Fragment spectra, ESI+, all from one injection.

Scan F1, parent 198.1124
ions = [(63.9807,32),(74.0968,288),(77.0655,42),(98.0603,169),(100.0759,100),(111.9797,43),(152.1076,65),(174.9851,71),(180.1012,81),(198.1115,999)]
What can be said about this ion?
The ion is C10H16NO3+. Retention time: 62 s.
Annotated peaks: 74.0968 = C4H12N+; 98.0603 = C5H8NO+; 100.0759 = C5H10NO+; 152.1076 = C9H14NO+; 180.1012 = C10H14NO2+; 198.1115 = C10H16NO3+ (precursor)

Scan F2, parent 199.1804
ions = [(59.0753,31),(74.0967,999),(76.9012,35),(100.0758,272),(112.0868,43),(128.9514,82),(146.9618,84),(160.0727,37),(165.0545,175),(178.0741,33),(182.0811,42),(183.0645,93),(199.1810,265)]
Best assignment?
Likely formula C11H22N2O ([M+H]+, ion C11H23N2O+). Retention time: 42 s.
Annotated peaks: 74.0967 = C4H12N+; 100.0758 = C5H10NO+; 199.1810 = C11H23N2O+ (precursor)
Possible structures for C11H22N2O [M+H]+ (probability): 0.18 3-cyclohexyl-1,1-diethylurea, CCN(CC)C(=O)NC1CCCCC1; 0.82 something else

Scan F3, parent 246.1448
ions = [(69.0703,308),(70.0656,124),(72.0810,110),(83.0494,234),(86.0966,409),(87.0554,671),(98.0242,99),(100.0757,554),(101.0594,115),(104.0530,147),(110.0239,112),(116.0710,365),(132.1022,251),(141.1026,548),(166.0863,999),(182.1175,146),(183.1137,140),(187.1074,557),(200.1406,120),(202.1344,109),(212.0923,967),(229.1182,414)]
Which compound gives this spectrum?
Likely formula C10H19N3O4 ([M+H]+, ion C10H20N3O4+). Likely class: Carboxylic acids and derivatives. Retention time: 33 s.
Annotated peaks: 69.0703 = C5H9+; 70.0656 = C4H8N+; 72.0810 = C4H10N+; 83.0494 = C5H7O+; 86.0966 = C5H12N+; 87.0554 = C3H7N2O+; 98.0242 = C4H4NO2+; 100.0757 = C5H10NO+; 101.0594 = C5H9O2+; 110.0239 = C5H4NO2+; 116.0710 = C5H10NO2+; 132.1022 = C6H14NO2+; 141.1026 = C7H13N2O+; 166.0863 = C9H12NO2+; 183.1137 = C9H15N2O2+; 187.1074 = C8H15N2O3+; 229.1182 = C10H17N2O4+
Possible structures for C10H19N3O4 [M+H]+ (probability): 0.11 Asparaginyl-Isoleucine, CCC(C)C(NC(=O)C(N)CC(N)=O)C(=O)O; 0.05 Asn-Leu, CC(C)CC(NC(=O)C(N)CC(N)=O)C(=O)O; 0.84 something else

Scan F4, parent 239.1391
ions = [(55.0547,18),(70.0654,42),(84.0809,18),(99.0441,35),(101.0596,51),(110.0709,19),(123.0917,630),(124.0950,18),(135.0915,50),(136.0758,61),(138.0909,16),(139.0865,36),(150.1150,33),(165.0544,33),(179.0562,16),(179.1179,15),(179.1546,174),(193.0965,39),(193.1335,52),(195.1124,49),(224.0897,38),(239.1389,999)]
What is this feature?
Likely formula C12H18N2O3 ([M+H]+, ion C12H19N2O3+). Retention time: 27 s.
Annotated peaks: 70.0654 = C4H8N+; 99.0441 = C5H7O2+; 101.0596 = C5H9O2+; 123.0917 = C7H11N2+; 135.0915 = C8H11N2+; 136.0758 = C8H10NO+; 139.0865 = C7H11N2O+; 165.0544 = C9H9O3+; 193.0965 = C10H13N2O2+; 193.1335 = C11H17N2O+; 195.1124 = C10H15N2O2+; 239.1389 = C12H19N2O3+ (precursor)
Possible structures for C12H18N2O3 [M+H]+ (probability): 0.37 NCCCNC(Cc1ccc(O)cc1)C(=O)O; 0.63 something else

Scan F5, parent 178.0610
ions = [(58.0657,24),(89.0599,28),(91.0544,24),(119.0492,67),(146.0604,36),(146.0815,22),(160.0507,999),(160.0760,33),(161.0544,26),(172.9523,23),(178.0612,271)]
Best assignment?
The ion is C8H8N3O2+. Retention time: 30 s.
Annotated peaks: 160.0507 = C8H6N3O+; 178.0612 = C8H8N3O2+ (precursor)

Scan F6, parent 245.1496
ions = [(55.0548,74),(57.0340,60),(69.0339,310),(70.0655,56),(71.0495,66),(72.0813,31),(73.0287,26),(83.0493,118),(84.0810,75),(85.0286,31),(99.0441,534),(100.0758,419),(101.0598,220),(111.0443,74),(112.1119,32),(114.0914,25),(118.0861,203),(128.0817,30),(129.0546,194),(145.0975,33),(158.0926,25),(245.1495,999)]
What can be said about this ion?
The ion is C11H21N2O4+. Retention time: 28 s.
Annotated peaks: 55.0548 = C4H7+; 57.0340 = C3H5O+; 69.0339 = C4H5O+; 70.0655 = C4H8N+; 71.0495 = C4H7O+; 72.0813 = C4H10N+; 73.0287 = C3H5O2+; 83.0493 = C5H7O+; 84.0810 = C5H10N+; 85.0286 = C4H5O2+; 99.0441 = C5H7O2+; 100.0758 = C5H10NO+; 101.0598 = C5H9O2+; 111.0443 = C6H7O2+; 112.1119 = C7H14N+; 114.0914 = C6H12NO+; 118.0861 = C5H12NO2+; 129.0546 = C6H9O3+; 145.0975 = C6H13N2O2+; 245.1495 = C11H21N2O4+ (precursor)

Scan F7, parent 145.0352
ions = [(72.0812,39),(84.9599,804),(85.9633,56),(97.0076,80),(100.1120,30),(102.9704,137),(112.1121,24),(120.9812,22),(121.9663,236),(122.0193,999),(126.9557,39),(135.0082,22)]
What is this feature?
Not annotated. Retention time: 111 s.

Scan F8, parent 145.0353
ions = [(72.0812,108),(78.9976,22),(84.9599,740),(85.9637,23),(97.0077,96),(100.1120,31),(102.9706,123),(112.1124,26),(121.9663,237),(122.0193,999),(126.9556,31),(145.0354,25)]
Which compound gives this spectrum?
Unknown. Retention time: 80 s.

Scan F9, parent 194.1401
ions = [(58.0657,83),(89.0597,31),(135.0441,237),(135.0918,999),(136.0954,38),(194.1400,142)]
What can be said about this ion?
Likely formula C9H15N5 ([M+H]+, ion C9H16N5+). Retention time: 34 s.
Annotated peaks: 58.0657 = C3H8N+; 135.0918 = C8H11N2+; 194.1400 = C9H16N5+ (precursor)

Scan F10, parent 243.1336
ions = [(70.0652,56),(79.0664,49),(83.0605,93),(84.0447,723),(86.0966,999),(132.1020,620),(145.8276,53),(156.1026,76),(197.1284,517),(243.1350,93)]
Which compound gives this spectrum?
The ion is C11H19N2O4+. Retention time: 38 s.
Annotated peaks: 70.0652 = C4H8N+; 83.0605 = C4H7N2+; 84.0447 = C4H6NO+; 86.0966 = C5H12N+; 132.1020 = C6H14NO2+; 156.1026 = C8H14NO2+; 197.1284 = C10H17N2O2+; 243.1350 = C11H19N2O4+ (precursor)

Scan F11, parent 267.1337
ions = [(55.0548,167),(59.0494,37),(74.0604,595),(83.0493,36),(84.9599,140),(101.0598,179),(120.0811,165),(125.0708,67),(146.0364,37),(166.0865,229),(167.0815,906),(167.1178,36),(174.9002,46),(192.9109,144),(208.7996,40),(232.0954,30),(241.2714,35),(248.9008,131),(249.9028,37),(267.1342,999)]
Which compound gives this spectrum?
Likely formula C13H18N2O4 ([M+H]+, ion C13H19N2O4+). Likely class: Carboxylic acids and derivatives. Retention time: 55 s.
Annotated peaks: 55.0548 = C4H7+; 59.0494 = C3H7O+; 74.0604 = C3H8NO+; 83.0493 = C5H7O+; 101.0598 = C5H9O2+; 120.0811 = C8H10N+; 125.0708 = C6H9N2O+; 166.0865 = C9H12NO2+; 167.0815 = C8H11N2O2+; 167.1178 = C9H15N2O+; 267.1342 = C13H19N2O4+ (precursor)
Possible structures for C13H18N2O4 [M+H]+ (probability): 0.30 H-Thr-Phe-OH, CC(O)C(N)C(=O)NC(Cc1ccccc1)C(=O)O; 0.70 something else

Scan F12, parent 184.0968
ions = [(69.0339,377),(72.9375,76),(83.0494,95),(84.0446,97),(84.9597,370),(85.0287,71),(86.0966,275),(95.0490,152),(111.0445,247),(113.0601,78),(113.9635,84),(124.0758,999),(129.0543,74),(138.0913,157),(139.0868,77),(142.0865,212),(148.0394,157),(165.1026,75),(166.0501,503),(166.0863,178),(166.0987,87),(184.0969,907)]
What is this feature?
The ion is C9H14NO3+. Retention time: 33 s.
Annotated peaks: 69.0339 = C4H5O+; 83.0494 = C5H7O+; 84.0446 = C4H6NO+; 85.0287 = C4H5O2+; 86.0966 = C5H12N+; 95.0490 = C6H7O+; 111.0445 = C6H7O2+; 113.0601 = C6H9O2+; 124.0758 = C7H10NO+; 129.0543 = C6H9O3+; 138.0913 = C8H12NO+; 142.0865 = C7H12NO2+; 166.0863 = C9H12NO2+; 184.0969 = C9H14NO3+ (precursor)

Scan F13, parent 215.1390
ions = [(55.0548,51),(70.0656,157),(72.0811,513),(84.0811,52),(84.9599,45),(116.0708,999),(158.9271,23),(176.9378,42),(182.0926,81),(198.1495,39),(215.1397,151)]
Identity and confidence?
Level 2: Valylproline | C10H18N2O3 | [M+H]+ | CC(C)C(N)C(=O)N1CCCC1C(=O)O. Retention time: 27 s.
Annotated peaks: 55.0548 = C4H7+; 70.0656 = C4H8N+ pyrrolinium (proline/pyrrolidine immonium); 72.0811 = C4H10N+ valine immonium; 84.0811 = C5H10N+; 116.0708 = C5H10NO2+; 215.1397 = C10H19N2O3+ (precursor)

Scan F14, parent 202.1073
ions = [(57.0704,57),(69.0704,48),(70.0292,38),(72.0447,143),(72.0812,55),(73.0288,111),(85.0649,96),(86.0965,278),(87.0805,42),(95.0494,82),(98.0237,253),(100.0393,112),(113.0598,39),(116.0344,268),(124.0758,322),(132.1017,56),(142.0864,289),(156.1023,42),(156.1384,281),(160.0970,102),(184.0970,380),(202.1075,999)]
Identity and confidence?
The ion is C9H16NO4+. Retention time: 32 s.
Annotated peaks: 57.0704 = C4H9+; 69.0704 = C5H9+; 70.0292 = C3H4NO+; 72.0447 = C3H6NO+; 72.0812 = C4H10N+; 73.0288 = C3H5O2+; 85.0649 = C5H9O+; 86.0965 = C5H12N+; 87.0805 = C5H11O+; 95.0494 = C6H7O+; 98.0237 = C4H4NO2+; 100.0393 = C4H6NO2+; 113.0598 = C6H9O2+; 116.0344 = C4H6NO3+; 124.0758 = C7H10NO+; 132.1017 = C6H14NO2+; 142.0864 = C7H12NO2+; 156.1023 = C8H14NO2+; 160.0970 = C7H14NO3+; 184.0970 = C9H14NO3+; 202.1075 = C9H16NO4+ (precursor)

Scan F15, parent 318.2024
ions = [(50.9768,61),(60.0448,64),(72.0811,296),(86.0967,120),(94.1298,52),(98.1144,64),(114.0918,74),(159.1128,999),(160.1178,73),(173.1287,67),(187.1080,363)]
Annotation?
Likely formula C14H27N3O5 ([M+H]+, ion C14H28N3O5+). Retention time: 125 s.
Annotated peaks: 60.0448 = C2H6NO+; 72.0811 = C4H10N+; 86.0967 = C5H12N+; 114.0918 = C6H12NO+; 159.1128 = C7H15N2O2+; 173.1287 = C8H17N2O2+; 187.1080 = C8H15N2O3+
Possible structures for C14H27N3O5 [M+H]+ (probability): 0.15 Ser-Val-Leu, CC(C)CC(NC(=O)C(NC(=O)C(N)CO)C(C)C)C(=O)O; 0.12 Ser-Val-Ile, CCC(C)C(NC(=O)C(NC(=O)C(N)CO)C(C)C)C(=O)O; 0.73 something else

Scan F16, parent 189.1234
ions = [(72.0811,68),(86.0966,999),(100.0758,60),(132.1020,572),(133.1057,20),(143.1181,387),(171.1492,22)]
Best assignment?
Likely formula C8H16N2O3 ([M+H]+, ion C8H17N2O3+). Retention time: 35 s.
Annotated peaks: 72.0811 = C4H10N+; 86.0966 = C5H12N+; 100.0758 = C5H10NO+; 132.1020 = C6H14NO2+; 143.1181 = C7H15N2O+
Possible structures for C8H16N2O3 [M+H]+ (probability): 0.15 Gly-Ile, CCC(C)C(NC(=O)CN)C(=O)O; 0.12 Gly-Leu, CC(C)CC(NC(=O)CN)C(=O)O; 0.73 something else

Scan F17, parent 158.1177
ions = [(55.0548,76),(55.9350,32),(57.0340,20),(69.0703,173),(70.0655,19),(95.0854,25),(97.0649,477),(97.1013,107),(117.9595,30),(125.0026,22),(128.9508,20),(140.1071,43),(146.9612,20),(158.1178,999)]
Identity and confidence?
The ion is C8H16NO2+. Retention time: 122 s.
Annotated peaks: 55.0548 = C4H7+; 57.0340 = C3H5O+; 69.0703 = C5H9+; 70.0655 = C4H8N+; 95.0854 = C7H11+; 97.0649 = C6H9O+; 97.1013 = C7H13+; 140.1071 = C8H14NO+; 158.1178 = C8H16NO2+ (precursor)

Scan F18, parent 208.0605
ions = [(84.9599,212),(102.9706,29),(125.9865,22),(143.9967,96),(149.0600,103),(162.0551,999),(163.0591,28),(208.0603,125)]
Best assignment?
Likely formula C10H9NO4 ([M+H]+, ion C10H10NO4+). Retention time: 90 s.
Annotated peaks: 149.0600 = C9H9O2+; 162.0551 = C9H8NO2+; 208.0603 = C10H10NO4+ (precursor)

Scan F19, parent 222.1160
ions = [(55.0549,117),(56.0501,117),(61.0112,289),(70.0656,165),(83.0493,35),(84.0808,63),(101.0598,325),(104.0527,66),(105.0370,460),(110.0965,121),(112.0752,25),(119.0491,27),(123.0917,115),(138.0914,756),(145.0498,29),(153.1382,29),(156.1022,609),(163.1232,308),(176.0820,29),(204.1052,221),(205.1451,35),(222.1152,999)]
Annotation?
Likely formula C9H19NO3S ([M+H]+, ion C9H20NO3S+). Retention time: 26 s.
Annotated peaks: 55.0549 = C4H7+; 56.0501 = C3H6N+; 61.0112 = C2H5S+; 70.0656 = C4H8N+; 83.0493 = C5H7O+; 84.0808 = C5H10N+; 101.0598 = C5H9O2+; 104.0527 = C4H10NS+; 105.0370 = C4H9OS+; 110.0965 = C7H12N+; 138.0914 = C8H12NO+; 156.1022 = C8H14NO2+; 204.1052 = C9H18NO2S+; 222.1152 = C9H20NO3S+ (precursor)

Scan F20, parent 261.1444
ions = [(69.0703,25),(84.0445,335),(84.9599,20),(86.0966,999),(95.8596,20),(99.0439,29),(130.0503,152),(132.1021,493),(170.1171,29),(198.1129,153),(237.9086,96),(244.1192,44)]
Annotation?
[M+H]+ of gamma-Glutamylleucine (C11H20N2O5); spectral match. CC(C)CC(NC(=O)CCC(N)C(=O)O)C(=O)O Isomers are not excluded. Retention time: 52 s.
Annotated peaks: 84.0445 = C4H6NO+; 86.0966 = C5H12N+; 130.0503 = C5H8NO3+; 132.1021 = C6H14NO2+; 170.1171 = C9H16NO2+; 198.1129 = C10H16NO3+; 244.1192 = C11H18NO5+

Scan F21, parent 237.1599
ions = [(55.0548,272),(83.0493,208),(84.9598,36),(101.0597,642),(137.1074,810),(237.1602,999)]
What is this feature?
The ion is C13H21N2O2+. Retention time: 79 s.
Annotated peaks: 55.0548 = C4H7+; 83.0493 = C5H7O+; 101.0597 = C5H9O2+; 137.1074 = C8H13N2+; 237.1602 = C13H21N2O2+ (precursor)

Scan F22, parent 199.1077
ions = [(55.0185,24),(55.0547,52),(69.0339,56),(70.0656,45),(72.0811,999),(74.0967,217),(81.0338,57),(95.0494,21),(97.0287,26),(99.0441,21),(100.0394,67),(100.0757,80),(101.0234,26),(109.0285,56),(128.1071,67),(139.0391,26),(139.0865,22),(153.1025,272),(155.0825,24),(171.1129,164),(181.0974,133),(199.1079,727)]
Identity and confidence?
The ion is C9H15N2O3+. Retention time: 26 s.
Annotated peaks: 55.0547 = C4H7+; 69.0339 = C4H5O+; 70.0656 = C4H8N+; 72.0811 = C4H10N+; 74.0967 = C4H12N+; 81.0338 = C5H5O+; 100.0394 = C4H6NO2+; 100.0757 = C5H10NO+; 109.0285 = C6H5O2+; 128.1071 = C7H14NO+; 153.1025 = C8H13N2O+; 171.1129 = C8H15N2O2+; 181.0974 = C9H13N2O2+; 199.1079 = C9H15N2O3+ (precursor)
Possible structures (probability): 0.10 1-[(2S)-2-amino-3-methylbutanoyl]pyrrolidine-2,5-dione, CC(C)C(N)C(=O)N1C(=O)CCC1=O as [M+H]+; 0.03 2-[(2-acetamidoacetyl)amino]-3-methylbutanoic acid, CC(=O)NCC(=O)NC(C(=O)O)C(C)C as [M+H-H2O]+; 0.03 CC(=O)C1NC(=O)C(C(C)C)NC1=O as [M+H]+ (in silico); 0.84 something else

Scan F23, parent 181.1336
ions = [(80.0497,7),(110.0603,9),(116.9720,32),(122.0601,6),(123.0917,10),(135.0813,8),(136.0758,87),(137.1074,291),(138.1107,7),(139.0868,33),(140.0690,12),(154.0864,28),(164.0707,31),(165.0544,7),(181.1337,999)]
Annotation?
The ion is C10H17N2O+. Retention time: 32 s.
Annotated peaks: 136.0758 = C8H10NO+; 137.1074 = C8H13N2+; 139.0868 = C7H11N2O+; 181.1337 = C10H17N2O+ (precursor)

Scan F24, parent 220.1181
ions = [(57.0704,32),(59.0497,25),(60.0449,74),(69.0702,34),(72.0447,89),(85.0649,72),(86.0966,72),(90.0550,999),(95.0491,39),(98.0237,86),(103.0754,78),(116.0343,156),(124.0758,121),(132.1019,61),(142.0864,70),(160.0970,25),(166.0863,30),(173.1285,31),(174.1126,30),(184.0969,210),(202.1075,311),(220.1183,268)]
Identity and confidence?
C9H17NO5, seen as [M+H]+. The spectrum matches pantothenic acid, CC(C)(CO)C(O)C(=O)NCCC(=O)O (MSI level 2). Retention time: 31 s.
Annotated peaks: 57.0704 = C4H9+; 59.0497 = C3H7O+; 69.0702 = C5H9+; 72.0447 = C3H6NO+; 85.0649 = C5H9O+; 86.0966 = C5H12N+; 90.0550 = C3H8NO2+; 95.0491 = C6H7O+; 98.0237 = C4H4NO2+; 103.0754 = C5H11O2+; 116.0343 = C4H6NO3+; 124.0758 = C7H10NO+; 142.0864 = C7H12NO2+; 160.0970 = C7H14NO3+; 166.0863 = C9H12NO2+; 174.1126 = C8H16NO3+; 184.0969 = C9H14NO3+; 202.1075 = C9H16NO4+; 220.1183 = C9H18NO5+ (precursor)

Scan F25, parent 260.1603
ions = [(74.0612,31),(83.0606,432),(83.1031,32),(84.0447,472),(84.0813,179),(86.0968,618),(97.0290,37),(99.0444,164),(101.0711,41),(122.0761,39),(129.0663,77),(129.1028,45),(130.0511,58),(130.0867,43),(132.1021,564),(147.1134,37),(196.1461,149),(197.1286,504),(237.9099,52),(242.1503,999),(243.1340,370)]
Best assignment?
Likely formula C11H21N3O4 ([M+H]+, ion C11H22N3O4+). Retention time: 33 s.
Annotated peaks: 83.0606 = C4H7N2+; 84.0447 = C4H6NO+; 84.0813 = C5H10N+; 86.0968 = C5H12N+; 99.0444 = C5H7O2+; 101.0711 = C4H9N2O+; 129.0663 = C5H9N2O2+; 129.1028 = C6H13N2O+; 130.0867 = C6H12NO2+; 132.1021 = C6H14NO2+; 197.1286 = C10H17N2O2+; 242.1503 = C11H20N3O3+; 243.1340 = C11H19N2O4+
Possible structures for C11H21N3O4 [M+H]+ (probability): 0.10 Gln-Ile, CCC(C)C(NC(=O)C(N)CCC(N)=O)C(=O)O; 0.06 Gln-Leu, CC(C)CC(NC(=O)C(N)CCC(N)=O)C(=O)O; 0.84 something else

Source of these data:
Source: Rattus norvegicus
MS platform: Q Exactive
Preparation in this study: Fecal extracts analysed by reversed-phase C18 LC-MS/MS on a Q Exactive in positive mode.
Treatment: prebiotic diet
Material: feces
Setting: normal light-dark cycle
Data set: ONR Primary - Rat - fecal
Repository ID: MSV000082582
